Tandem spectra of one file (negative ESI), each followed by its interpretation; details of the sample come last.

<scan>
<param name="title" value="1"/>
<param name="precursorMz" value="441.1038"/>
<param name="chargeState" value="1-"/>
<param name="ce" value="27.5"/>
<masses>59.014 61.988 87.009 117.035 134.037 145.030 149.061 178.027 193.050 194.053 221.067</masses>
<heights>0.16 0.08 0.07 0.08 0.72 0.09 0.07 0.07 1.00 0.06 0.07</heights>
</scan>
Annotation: Likely formula C19H22O12 ([M-H]-, ion C19H21O12-). Confidence 0.95.
Peaks: 59.014 = C2H3O2-; 87.009 = C3H3O3-; 117.035 = C8H5O-; 134.037 = C8H6O2-•; 145.030 = C9H5O2-; 149.061 = C9H9O2-; 193.050 = C10H9O4-; 221.067 = C8H13O7-

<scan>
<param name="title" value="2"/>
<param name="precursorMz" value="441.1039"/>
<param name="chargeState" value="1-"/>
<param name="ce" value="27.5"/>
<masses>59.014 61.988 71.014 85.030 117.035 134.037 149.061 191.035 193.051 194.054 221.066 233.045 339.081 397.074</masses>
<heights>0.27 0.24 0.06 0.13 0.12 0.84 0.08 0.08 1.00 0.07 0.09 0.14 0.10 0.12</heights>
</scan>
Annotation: The ion is C19H21O12-. Confidence 0.99.
Peaks: 59.014 = C2H3O2-; 71.014 = C3H3O2-; 85.030 = C4H5O2-; 117.035 = C8H5O-; 134.037 = C8H6O2-•; 149.061 = C9H9O2-; 191.035 = C10H7O4-; 193.051 = C10H9O4-; 221.066 = C8H13O7-

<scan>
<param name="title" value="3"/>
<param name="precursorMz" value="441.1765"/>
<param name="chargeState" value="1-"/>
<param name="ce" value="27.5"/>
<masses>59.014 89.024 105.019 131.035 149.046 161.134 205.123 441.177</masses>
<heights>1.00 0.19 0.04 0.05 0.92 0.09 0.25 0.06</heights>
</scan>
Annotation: C21H29O10- fits the precursor and fragments; [M-H]- of C21H30O10. Structure not assigned.
Peaks: 59.014 = C2H3O2-; 89.024 = C3H5O3-; 105.019 = C3H5O4-; 131.035 = C5H7O4-; 149.046 = C5H9O5-; 161.134 = C12H17-; 205.123 = C13H17O2-; 441.177 = C21H29O10- (precursor)

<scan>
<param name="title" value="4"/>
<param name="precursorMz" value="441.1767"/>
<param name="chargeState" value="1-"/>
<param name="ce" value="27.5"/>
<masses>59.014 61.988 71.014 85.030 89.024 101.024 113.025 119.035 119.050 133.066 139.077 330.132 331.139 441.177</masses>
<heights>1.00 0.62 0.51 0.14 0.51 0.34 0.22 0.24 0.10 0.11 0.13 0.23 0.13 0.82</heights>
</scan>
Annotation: The ion is C21H29O10-. Likely class: Prenol lipids. Confidence 1.00.
Peaks: 59.014 = C2H3O2-; 71.014 = C3H3O2-; 85.030 = C4H5O2-; 89.024 = C3H5O3-; 101.024 = C4H5O3-; 113.025 = C5H5O3-; 119.035 = C4H7O4-; 119.050 = C8H7O-; 133.066 = C9H9O-; 139.077 = C8H11O2-; 330.132 = C15H22O8-•; 441.177 = C21H29O10- (precursor)

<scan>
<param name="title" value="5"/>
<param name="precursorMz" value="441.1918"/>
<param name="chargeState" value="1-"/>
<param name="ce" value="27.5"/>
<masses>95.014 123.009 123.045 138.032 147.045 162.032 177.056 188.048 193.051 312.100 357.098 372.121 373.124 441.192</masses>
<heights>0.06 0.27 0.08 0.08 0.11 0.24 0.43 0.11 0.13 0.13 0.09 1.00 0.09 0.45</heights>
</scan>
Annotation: The ion is C25H29O7-. Confidence 0.99.
Peaks: 95.014 = C5H3O2-; 123.045 = C7H7O2-; 147.045 = C9H7O2-; 162.032 = C9H6O3-•; 177.056 = C10H9O3-; 188.048 = C11H8O3-•; 193.051 = C10H9O4-; 312.100 = C18H16O5-•; 357.098 = C19H17O7- loss of C6H12; 372.121 = C20H20O7-•; 441.192 = C25H29O7- (precursor)

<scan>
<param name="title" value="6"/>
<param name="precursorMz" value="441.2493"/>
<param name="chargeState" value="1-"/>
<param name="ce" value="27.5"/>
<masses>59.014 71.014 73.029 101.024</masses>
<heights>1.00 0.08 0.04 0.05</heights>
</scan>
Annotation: The ion is C23H37O8-. Confidence 0.98.
Peaks: 59.014 = C2H3O2-; 71.014 = C3H3O2-; 73.029 = C3H5O2-; 101.024 = C4H5O3-

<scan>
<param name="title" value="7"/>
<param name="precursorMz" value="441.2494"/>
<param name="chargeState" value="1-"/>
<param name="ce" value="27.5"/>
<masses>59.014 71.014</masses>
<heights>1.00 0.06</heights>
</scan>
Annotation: The ion is C23H37O8-. Confidence 0.98.
Peaks: 59.014 = C2H3O2-; 71.014 = C3H3O2-

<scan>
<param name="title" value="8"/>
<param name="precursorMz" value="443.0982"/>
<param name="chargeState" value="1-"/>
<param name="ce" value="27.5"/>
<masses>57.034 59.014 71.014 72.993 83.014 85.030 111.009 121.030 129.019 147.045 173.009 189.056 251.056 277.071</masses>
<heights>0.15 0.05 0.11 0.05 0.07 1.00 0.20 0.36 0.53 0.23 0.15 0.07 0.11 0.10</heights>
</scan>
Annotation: Likely formula C22H20O10 ([M-H]-, ion C22H19O10-). Confidence 1.00.
Peaks: 57.034 = C3H5O-; 59.014 = C2H3O2-; 71.014 = C3H3O2-; 72.993 = C2HO3-; 83.014 = C4H3O2-; 85.030 = C4H5O2-; 111.009 = C5H3O3-; 121.030 = C7H5O2-; 129.019 = C5H5O4-; 147.045 = C9H7O2-; 173.009 = C6H5O6-; 189.056 = C11H9O3-; 251.056 = C12H11O6-

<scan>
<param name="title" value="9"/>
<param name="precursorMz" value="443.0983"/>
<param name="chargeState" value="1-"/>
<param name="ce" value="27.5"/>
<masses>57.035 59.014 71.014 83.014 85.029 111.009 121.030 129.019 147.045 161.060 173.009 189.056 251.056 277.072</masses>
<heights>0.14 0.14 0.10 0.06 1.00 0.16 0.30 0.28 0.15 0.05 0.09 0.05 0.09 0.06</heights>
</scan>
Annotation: Likely formula C22H20O10 ([M-H]-, ion C22H19O10-). Confidence 1.00.
Peaks: 57.035 = C3H5O-; 59.014 = C2H3O2-; 71.014 = C3H3O2-; 83.014 = C4H3O2-; 85.029 = C4H5O2-; 111.009 = C5H3O3-; 121.030 = C7H5O2-; 129.019 = C5H5O4-; 147.045 = C9H7O2-; 161.060 = C10H9O2-; 173.009 = C6H5O6-; 189.056 = C11H9O3-; 251.056 = C12H11O6-; 277.072 = C14H13O6-

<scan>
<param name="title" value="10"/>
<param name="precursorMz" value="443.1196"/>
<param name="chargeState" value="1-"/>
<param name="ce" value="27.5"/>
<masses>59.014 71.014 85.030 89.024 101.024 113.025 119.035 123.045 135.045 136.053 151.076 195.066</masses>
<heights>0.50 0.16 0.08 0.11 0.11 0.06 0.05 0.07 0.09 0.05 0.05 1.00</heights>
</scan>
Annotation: Likely formula C19H24O12 ([M-H]-, ion C19H23O12-). Confidence 0.92.
Candidates for C19H24O12 [M-H]-, with the chance of each: COc1cc(CCC(=O)OC2OC(COC(=O)CC(=O)O)C(O)C(O)C2O)ccc1O (in silico) (12%); not listed (88%)
Peaks: 59.014 = C2H3O2-; 71.014 = C3H3O2-; 85.030 = C4H5O2-; 89.024 = C3H5O3-; 101.024 = C4H5O3-; 113.025 = C5H5O3-; 119.035 = C4H7O4-; 123.045 = C7H7O2-; 135.045 = C8H7O2-; 151.076 = C9H11O2-; 195.066 = C10H11O4-

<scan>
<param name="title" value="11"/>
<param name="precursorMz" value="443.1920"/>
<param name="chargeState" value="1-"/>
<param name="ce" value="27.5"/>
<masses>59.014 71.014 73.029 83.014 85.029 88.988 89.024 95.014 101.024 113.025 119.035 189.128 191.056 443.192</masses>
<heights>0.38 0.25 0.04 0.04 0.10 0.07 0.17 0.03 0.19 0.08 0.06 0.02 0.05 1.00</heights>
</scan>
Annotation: Likely formula C21H32O10 ([M-H]-, ion C21H31O10-). Likely class: Prenol lipids. Confidence 0.98.
Candidates for C21H32O10 [M-H]-, with the chance of each: dihydrophaseic acid 4-O-glucoside, CC(C=CC1(O)C2(C)COC1(C)CC(OC1OC(CO)C(O)C(O)C1O)C2)=CC(=O)O (16%); not listed (84%)
Peaks: 59.014 = C2H3O2-; 71.014 = C3H3O2-; 73.029 = C3H5O2-; 83.014 = C4H3O2-; 85.029 = C4H5O2-; 88.988 = C2HO4-; 89.024 = C3H5O3-; 95.014 = C5H3O2-; 101.024 = C4H5O3-; 113.025 = C5H5O3-; 119.035 = C4H7O4-; 189.128 = C13H17O-; 191.056 = C7H11O6-; 443.192 = C21H31O10- (precursor)

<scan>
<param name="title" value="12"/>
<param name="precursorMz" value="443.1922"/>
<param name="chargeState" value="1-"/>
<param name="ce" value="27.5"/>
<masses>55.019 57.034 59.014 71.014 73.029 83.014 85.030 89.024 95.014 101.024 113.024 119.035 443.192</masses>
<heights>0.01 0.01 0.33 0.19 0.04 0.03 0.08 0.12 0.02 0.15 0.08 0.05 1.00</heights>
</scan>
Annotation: Likely formula C21H32O10 ([M-H]-, ion C21H31O10-). Likely class: Prenol lipids. Confidence 0.98.
Candidates for C21H32O10 [M-H]-, with the chance of each: dihydrophaseic acid 4-O-glucoside, CC(C=CC1(O)C2(C)COC1(C)CC(OC1OC(CO)C(O)C(O)C1O)C2)=CC(=O)O (16%); not listed (84%)
Peaks: 55.019 = C3H3O-; 57.034 = C3H5O-; 59.014 = C2H3O2-; 71.014 = C3H3O2-; 73.029 = C3H5O2-; 83.014 = C4H3O2-; 85.030 = C4H5O2-; 89.024 = C3H5O3-; 95.014 = C5H3O2-; 101.024 = C4H5O3-; 113.024 = C5H5O3-; 119.035 = C4H7O4-; 443.192 = C21H31O10- (precursor)

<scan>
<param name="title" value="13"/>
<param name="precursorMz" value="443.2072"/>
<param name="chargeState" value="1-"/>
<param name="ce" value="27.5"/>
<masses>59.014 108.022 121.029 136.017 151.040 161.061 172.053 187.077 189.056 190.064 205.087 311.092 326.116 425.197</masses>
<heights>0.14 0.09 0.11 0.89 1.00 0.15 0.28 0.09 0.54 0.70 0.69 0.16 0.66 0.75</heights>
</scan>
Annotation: Likely formula C25H32O7 ([M-H]-, ion C25H31O7-). Likely class: Furanoid lignans. Confidence 0.99.
Peaks: 59.014 = C2H3O2-; 121.029 = C7H5O2-; 136.017 = C7H4O3-•; 151.040 = C8H7O3-; 161.061 = C10H9O2-; 172.053 = C11H8O2-•; 187.077 = C12H11O2-; 189.056 = C11H9O3-; 190.064 = C11H10O3-•; 205.087 = C12H13O3-; 326.116 = C19H18O5-•; 425.197 = C25H29O6- loss of H2O

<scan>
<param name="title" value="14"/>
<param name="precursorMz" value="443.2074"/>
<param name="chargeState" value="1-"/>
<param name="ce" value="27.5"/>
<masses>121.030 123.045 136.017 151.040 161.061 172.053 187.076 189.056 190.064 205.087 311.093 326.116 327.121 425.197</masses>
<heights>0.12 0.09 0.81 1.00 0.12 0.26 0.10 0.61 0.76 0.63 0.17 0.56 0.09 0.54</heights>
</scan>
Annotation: Likely formula C25H32O7 ([M-H]-, ion C25H31O7-). Likely class: Furanoid lignans. Confidence 0.99.
Peaks: 121.030 = C7H5O2-; 123.045 = C7H7O2-; 136.017 = C7H4O3-•; 151.040 = C8H7O3-; 161.061 = C10H9O2-; 172.053 = C11H8O2-•; 187.076 = C12H11O2-; 189.056 = C11H9O3-; 190.064 = C11H10O3-•; 205.087 = C12H13O3-; 311.093 = C18H15O5-; 326.116 = C19H18O5-•; 425.197 = C25H29O6- loss of H2O

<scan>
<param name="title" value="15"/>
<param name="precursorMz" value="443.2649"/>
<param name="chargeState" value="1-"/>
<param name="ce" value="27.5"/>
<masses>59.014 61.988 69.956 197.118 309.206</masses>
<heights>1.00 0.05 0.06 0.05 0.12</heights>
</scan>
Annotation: The ion is C23H39O8-. Confidence 0.95.
Peaks: 59.014 = C2H3O2-

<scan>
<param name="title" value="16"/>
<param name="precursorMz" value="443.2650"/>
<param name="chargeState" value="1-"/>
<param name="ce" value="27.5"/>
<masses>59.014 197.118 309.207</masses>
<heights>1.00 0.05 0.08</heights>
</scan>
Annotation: The ion is C23H39O8-. Confidence 0.95.
Peaks: 59.014 = C2H3O2-; 197.118 = C11H17O3-; 309.207 = C18H29O4-

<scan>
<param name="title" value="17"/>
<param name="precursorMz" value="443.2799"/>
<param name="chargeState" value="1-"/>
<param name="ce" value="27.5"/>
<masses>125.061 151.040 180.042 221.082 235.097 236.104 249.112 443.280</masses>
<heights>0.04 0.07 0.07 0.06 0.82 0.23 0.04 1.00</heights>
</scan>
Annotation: Likely formula C27H40O5 ([M-H]-, ion C27H39O5-). Confidence 0.99.
Candidates for C27H40O5 [M-H]-, with the chance of each: CCC(C)C(=O)C1=C(O)C(C)=C2OC(C(C)(O)CCC=C(C)C)CC2(CC=C(C)C)C1=O (7%); C=C(C)C1CCC(C)(O)C1CC1=C(O)C(C)(CC=C(C)C)C(=O)C(C(=O)C(C)CC)=C1O (4%); not listed (89%)
Peaks: 125.061 = C7H9O2-; 151.040 = C8H7O3-; 221.082 = C12H13O4-; 235.097 = C13H15O4-; 443.280 = C27H39O5- (precursor)

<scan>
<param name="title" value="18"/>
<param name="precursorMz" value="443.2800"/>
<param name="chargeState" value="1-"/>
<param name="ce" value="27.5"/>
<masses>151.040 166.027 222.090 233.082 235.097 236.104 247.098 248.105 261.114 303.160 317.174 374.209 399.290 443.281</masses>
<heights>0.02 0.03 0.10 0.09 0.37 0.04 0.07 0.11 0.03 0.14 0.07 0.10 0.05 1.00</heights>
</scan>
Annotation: Likely formula C27H40O5 ([M-H]-, ion C27H39O5-). Confidence 0.99.
Peaks: 151.040 = C8H7O3-; 222.090 = C12H14O4-•; 233.082 = C13H13O4-; 235.097 = C13H15O4-; 247.098 = C14H15O4-; 248.105 = C14H16O4-•; 261.114 = C15H17O4-; 303.160 = C18H23O4-; 443.281 = C27H39O5- (precursor)

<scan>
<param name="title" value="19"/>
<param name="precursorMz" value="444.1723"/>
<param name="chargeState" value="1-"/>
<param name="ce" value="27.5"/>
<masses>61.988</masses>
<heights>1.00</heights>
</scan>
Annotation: Formula only (level 4): ion C16H30NO13-; adduct uncertain.

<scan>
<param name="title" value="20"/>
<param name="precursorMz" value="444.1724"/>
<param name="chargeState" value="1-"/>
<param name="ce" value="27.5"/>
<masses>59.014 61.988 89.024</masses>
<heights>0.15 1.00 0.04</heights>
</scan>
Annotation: The ion is best explained as C16H30NO13-.
Peaks: 59.014 = C2H3O2-; 89.024 = C3H5O3-

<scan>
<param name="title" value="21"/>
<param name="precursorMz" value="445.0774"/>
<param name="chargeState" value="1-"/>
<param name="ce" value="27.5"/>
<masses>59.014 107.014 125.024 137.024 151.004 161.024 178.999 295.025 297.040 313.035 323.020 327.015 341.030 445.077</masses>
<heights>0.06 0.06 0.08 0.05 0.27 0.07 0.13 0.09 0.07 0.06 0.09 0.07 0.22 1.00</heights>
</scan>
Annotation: Likely formula C21H18O11 ([M-H]-, ion C21H17O11-). Confidence 1.00.
Peaks: 59.014 = C2H3O2-; 125.024 = C6H5O3-; 137.024 = C7H5O3-; 161.024 = C9H5O3-; 297.040 = C16H9O6-; 341.030 = C17H9O8-; 445.077 = C21H17O11- (precursor)

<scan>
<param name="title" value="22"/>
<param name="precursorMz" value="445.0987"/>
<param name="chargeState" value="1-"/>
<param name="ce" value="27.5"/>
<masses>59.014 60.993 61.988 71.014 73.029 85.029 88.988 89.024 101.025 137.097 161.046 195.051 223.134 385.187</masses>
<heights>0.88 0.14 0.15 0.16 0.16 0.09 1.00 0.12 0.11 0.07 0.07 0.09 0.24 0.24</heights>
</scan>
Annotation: Ion formula probably C18H21O13-. Confidence 0.74.
Peaks: 59.014 = C2H3O2-; 60.993 = CHO3-; 71.014 = C3H3O2-; 73.029 = C3H5O2-; 85.029 = C4H5O2-; 88.988 = C2HO4-; 89.024 = C3H5O3-; 101.025 = C4H5O3-; 137.097 = C9H13O-; 161.046 = C6H9O5-; 195.051 = C6H11O7-

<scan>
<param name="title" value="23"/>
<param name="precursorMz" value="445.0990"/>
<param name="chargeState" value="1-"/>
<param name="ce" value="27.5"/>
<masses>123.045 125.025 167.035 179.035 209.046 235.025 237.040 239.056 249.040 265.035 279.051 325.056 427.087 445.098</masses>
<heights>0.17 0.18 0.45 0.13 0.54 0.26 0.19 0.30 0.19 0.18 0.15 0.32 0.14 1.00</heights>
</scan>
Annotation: The ion is C18H21O13-. Confidence 0.99.
Peaks: 123.045 = C7H7O2-; 125.025 = C6H5O3-; 167.035 = C8H7O4-; 179.035 = C9H7O4-; 209.046 = C10H9O5-; 235.025 = C11H7O6-; 237.040 = C11H9O6-; 239.056 = C11H11O6-; 249.040 = C12H9O6-; 265.035 = C12H9O7-; 279.051 = C13H11O7-; 325.056 = C14H13O9-; 445.098 = C18H21O13- (precursor)

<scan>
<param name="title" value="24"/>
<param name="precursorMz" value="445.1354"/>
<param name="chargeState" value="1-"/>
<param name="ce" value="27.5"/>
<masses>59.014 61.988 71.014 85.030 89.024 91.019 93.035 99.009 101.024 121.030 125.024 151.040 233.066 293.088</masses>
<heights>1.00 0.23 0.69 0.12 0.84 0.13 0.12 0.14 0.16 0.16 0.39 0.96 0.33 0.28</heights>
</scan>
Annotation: The ion is C19H25O12-. Confidence 1.00.
Peaks: 59.014 = C2H3O2-; 71.014 = C3H3O2-; 85.030 = C4H5O2-; 89.024 = C3H5O3-; 93.035 = C6H5O-; 99.009 = C4H3O3-; 101.024 = C4H5O3-; 121.030 = C7H5O2-; 125.024 = C6H5O3-; 151.040 = C8H7O3-; 233.066 = C9H13O7-; 293.088 = C11H17O9-

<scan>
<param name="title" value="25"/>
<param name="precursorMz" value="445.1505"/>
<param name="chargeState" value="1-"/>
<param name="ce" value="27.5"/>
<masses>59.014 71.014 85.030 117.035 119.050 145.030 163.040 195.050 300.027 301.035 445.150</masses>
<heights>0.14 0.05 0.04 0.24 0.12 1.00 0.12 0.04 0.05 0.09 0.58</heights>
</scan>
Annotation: Likely formula C23H26O9 ([M-H]-, ion C23H25O9-). Likely class: Cinnamic acids and derivatives. Confidence 0.93.
Candidates for C23H26O9 [M-H]-, with the chance of each: Eutigoside a, O=C(C=Cc1ccc(O)cc1)OCC1OC(OCCc2ccc(O)cc2)C(O)C(O)C1O (8%); Osmanthuside A, O=C(C=Cc1ccc(O)cc1)OC1C(CO)OC(OCCc2ccc(O)cc2)C(O)C1O (8%); not listed (84%)
Peaks: 59.014 = C2H3O2-; 71.014 = C3H3O2-; 85.030 = C4H5O2-; 117.035 = C8H5O-; 119.050 = C8H7O-; 145.030 = C9H5O2-; 163.040 = C9H7O3-; 445.150 = C23H25O9- (precursor)

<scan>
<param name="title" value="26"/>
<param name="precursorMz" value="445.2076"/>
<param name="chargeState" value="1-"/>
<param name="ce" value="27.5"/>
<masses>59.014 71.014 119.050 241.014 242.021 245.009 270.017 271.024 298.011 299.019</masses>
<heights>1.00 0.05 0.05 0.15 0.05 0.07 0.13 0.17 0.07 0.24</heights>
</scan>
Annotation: The ion is C21H33O10-. Confidence 0.96.
Peaks: 59.014 = C2H3O2-; 71.014 = C3H3O2-; 119.050 = C8H7O-

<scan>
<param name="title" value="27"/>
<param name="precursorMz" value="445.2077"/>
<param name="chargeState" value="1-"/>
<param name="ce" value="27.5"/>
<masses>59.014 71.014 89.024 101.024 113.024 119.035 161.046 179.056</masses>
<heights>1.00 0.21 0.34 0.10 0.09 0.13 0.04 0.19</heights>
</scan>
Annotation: Likely formula C21H34O10 ([M-H]-, ion C21H33O10-). Likely class: Prenol lipids. Confidence 0.73.
Candidates, with the chance of each: CC(C=CC1(O)C(C)(C)CC(OC2OC(CO)C(O)C(O)C2O)CC1(C)O)=CC(=O)O as [M-H]- (5%); CC(=O)C=CC=C1C(C)(C)CC(OC2OC(CO)C(O)C(O)C2O)CC1(C)O as [M+HCOO]- (4%); CC(=CCC(COC1OC(CO)C(O)C(O)C1O)C(C)C(=O)O)CC1CC(C)C(=O)O1 as [M-H]- (3%); not listed (88%)
Peaks: 59.014 = C2H3O2-; 71.014 = C3H3O2-; 89.024 = C3H5O3-; 101.024 = C4H5O3-; 113.024 = C5H5O3-; 119.035 = C4H7O4-; 161.046 = C6H9O5-; 179.056 = C6H11O6-

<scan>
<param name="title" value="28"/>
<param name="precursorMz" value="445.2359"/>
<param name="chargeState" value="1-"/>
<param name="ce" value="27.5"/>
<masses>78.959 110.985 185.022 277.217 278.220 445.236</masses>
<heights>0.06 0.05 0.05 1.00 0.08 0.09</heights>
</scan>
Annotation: Likely formula C22H39O7P ([M-H]-, ion C22H38O7P-). Confidence 0.98.
Candidates for C22H39O7P [M-H]-, with the chance of each: CCC=CCC=CCC=CCCCCCCCC(=O)OCC(O)COP(=O)(O)OC (in silico) (13%); CCC=CCC=CCC=CCCCCCCCC(=O)OC(CO)COP(=O)(O)OC (in silico) (4%); not listed (83%)
Peaks: 78.959 = O3P-; 110.985 = CH4O4P-; 185.022 = C4H10O6P-; 277.217 = C18H29O2-; 445.236 = C22H38O7P- (precursor)

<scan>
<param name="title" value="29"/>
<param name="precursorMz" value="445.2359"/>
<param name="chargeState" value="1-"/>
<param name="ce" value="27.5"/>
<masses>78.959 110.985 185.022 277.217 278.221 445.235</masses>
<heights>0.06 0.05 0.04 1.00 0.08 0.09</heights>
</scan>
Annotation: Likely formula C22H39O7P ([M-H]-, ion C22H38O7P-). Likely class: Glycerophospholipids. Confidence 0.98.
Candidates for C22H39O7P [M-H]-, with the chance of each: CCC=CCC=CCC=CCCCCCCCC(=O)OCC(O)COP(=O)(O)OC (in silico) (13%); CCC=CCC=CCC=CCCCCCCCC(=O)OC(CO)COP(=O)(O)OC (in silico) (4%); not listed (83%)
Peaks: 78.959 = O3P-; 110.985 = CH4O4P-; 185.022 = C4H10O6P-; 277.217 = C18H29O2-; 445.235 = C22H38O7P- (precursor)

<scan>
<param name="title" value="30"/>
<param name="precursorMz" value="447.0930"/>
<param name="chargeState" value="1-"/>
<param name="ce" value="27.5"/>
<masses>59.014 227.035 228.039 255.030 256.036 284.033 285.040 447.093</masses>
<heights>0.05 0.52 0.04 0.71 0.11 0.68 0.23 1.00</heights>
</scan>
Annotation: Level 2: Kaempferol-3-O-glucoside | C21H20O11 | [M-H]- | O=c1c(OC2OC(CO)C(O)C(O)C2O)c(-c2ccc(O)cc2)oc2cc(O)cc(O)c12 No standard was run, so an isomer is possible.
Peaks: 227.035 = C13H7O4-; 284.033 = C15H8O6-•; 447.093 = C21H19O11- (precursor)

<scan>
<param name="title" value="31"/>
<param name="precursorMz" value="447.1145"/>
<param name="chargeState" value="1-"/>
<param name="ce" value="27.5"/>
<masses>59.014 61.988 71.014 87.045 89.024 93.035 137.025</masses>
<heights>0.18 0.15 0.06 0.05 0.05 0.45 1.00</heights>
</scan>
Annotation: The ion is C18H23O13-. Confidence 0.97.
Peaks: 59.014 = C2H3O2-; 71.014 = C3H3O2-; 87.045 = C4H7O2-; 89.024 = C3H5O3-; 93.035 = C6H5O-; 137.025 = C7H5O3-

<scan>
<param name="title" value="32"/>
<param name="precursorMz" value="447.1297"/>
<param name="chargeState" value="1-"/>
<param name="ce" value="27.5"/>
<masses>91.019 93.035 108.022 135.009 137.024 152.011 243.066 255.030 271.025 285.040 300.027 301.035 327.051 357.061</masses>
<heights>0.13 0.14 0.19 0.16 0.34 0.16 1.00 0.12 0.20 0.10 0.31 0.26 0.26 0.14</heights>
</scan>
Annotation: Likely formula C22H24O10 ([M-H]-, ion C22H23O10-). Confidence 0.95.
Peaks: 93.035 = C6H5O-; 108.022 = C6H4O2-•; 137.024 = C7H5O3-; 152.011 = C7H4O4-•; 243.066 = C14H11O4-; 300.027 = C15H8O7-•; 357.061 = C18H13O8- loss of C4H10O2

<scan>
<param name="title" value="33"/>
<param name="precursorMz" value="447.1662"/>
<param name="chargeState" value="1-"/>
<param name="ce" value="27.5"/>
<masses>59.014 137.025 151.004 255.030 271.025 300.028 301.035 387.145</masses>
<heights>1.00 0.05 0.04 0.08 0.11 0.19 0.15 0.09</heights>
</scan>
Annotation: Ion C23H27O9-; neutral C23H28O9, RDBE 10; structure open.
Peaks: 59.014 = C2H3O2-; 137.025 = C7H5O3-; 300.028 = C15H8O7-•; 301.035 = C15H9O7-; 387.145 = C21H23O7- loss of C2H4O2

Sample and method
Source given for the study: Zanthoxylum armatum
Mass spectrometer: Q Exactive
Study: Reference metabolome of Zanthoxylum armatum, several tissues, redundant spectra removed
